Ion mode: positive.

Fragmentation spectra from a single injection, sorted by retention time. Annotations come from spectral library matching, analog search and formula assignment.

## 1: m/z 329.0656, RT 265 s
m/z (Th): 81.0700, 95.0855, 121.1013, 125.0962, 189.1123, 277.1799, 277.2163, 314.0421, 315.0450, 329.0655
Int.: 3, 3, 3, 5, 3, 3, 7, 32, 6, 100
ion: -, -, -, -, -, -, -, C16H10O7+•, -, precursor
ID: Ion C17H13O7+, likely [M+H]+ of C17H12O7; structure open.

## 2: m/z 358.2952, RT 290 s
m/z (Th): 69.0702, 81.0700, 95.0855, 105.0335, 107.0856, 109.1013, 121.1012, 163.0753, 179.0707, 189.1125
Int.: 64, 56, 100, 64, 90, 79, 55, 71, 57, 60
ion: C5H9+, C6H9+, C7H11+, C7H5O+, C8H11+, C8H13+, C9H13+, C10H11O2+ (loss of C10H29NO2), -, C9H17O4+ (loss of C11H23N)
ID: Best ion formula, uncertain: C20H40NO4+.

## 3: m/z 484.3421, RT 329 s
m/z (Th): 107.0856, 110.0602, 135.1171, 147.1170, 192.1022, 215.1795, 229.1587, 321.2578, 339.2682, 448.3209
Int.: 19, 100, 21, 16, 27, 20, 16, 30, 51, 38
ion: C8H11+, C6H8NO+, C10H15+, C11H15+, C11H14NO2+, C16H23+, C16H21O+, C24H33+ (loss of C6H13NO4), C24H35O+ (loss of C6H11NO3), C30H42NO2+ (loss of 2 H2O)
ID: Level 3: related to the [M+H]+ ion of Phe-DCA, CC(CCC(=O)NC(Cc1ccccc1)C(=O)O)C1CCC2C3CCC4CC(O)CCC4(C)C3CC(O)C12C, with -C3H4O (-56.0262 Da). 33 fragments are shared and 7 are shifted. Ion C30H46NO4+, neutral C30H45NO4. The scaffold is a hypothesis.

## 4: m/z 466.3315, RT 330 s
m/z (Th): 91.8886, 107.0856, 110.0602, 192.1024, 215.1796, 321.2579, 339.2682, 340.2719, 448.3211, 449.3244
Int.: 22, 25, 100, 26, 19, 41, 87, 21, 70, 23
ion: -, C8H11+, C6H8NO+, C11H14NO2+, C16H23+, C24H33+ (loss of C6H11NO3), C24H35O+ (loss of C6H9NO2), -, C30H42NO2+ (loss of H2O), -
ID: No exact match. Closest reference: Phe-DCA, CC(CCC(=O)NC(Cc1ccccc1)C(=O)O)C1CCC2C3CCC4CC(O)CCC4(C)C3CC(O)C12C ([M+H-H2O]+ 522.3578), shifted by -56.0262 (-C3H4O). (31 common, 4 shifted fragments) That gives C30H44NO3+. The formula is firmer than the structure.

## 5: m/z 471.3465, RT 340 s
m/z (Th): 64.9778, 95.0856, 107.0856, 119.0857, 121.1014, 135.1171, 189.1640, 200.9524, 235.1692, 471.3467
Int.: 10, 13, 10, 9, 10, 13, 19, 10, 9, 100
ion: -, C7H11+, C8H11+, C9H11+, C9H13+, C10H15+, C14H21+, -, C15H23O2+, precursor
ID: C30H46O4, [M+H]+: enoxolone or an isomer (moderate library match). C1CC(C)(C(=O)O)CC2C3=CC(=O)C4C5(C)CCC(O)C(C)(C)C5CCC4(C)C3(C)CCC12C The spectrum does not separate it from CC1(C(=O)O)CCC2(C)CCC3(C)C(=C2C1)CC(=O)C1C2(C)CCC(O)C(C)(C)C2CCC13C. Belongs to Prenol lipids.

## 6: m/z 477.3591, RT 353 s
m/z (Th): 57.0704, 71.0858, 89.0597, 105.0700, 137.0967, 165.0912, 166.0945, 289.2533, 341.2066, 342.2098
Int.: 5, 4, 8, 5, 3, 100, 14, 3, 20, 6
ion: C4H9+, -, -, C8H9+, -, C10H13O2+, -, -, -, -
ID: Ion C29H49O5+, likely [M+H]+ of C29H48O5; structure open. Likely class: Prenol lipids.
Candidates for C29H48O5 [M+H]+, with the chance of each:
Cc1c(C)c2c(c(C)c1O)CCC(C)(CCCC(C)CCCC(C)(O)CCCC(C)C(=O)O)O2 (in silico), p=15%
CC1=C(C)C(=O)C(CCC(C)(O)CCCC(C)CCCC(C)CCCC(C)C(=O)O)=C(C)C1=O, p=7%
something else, p=78%
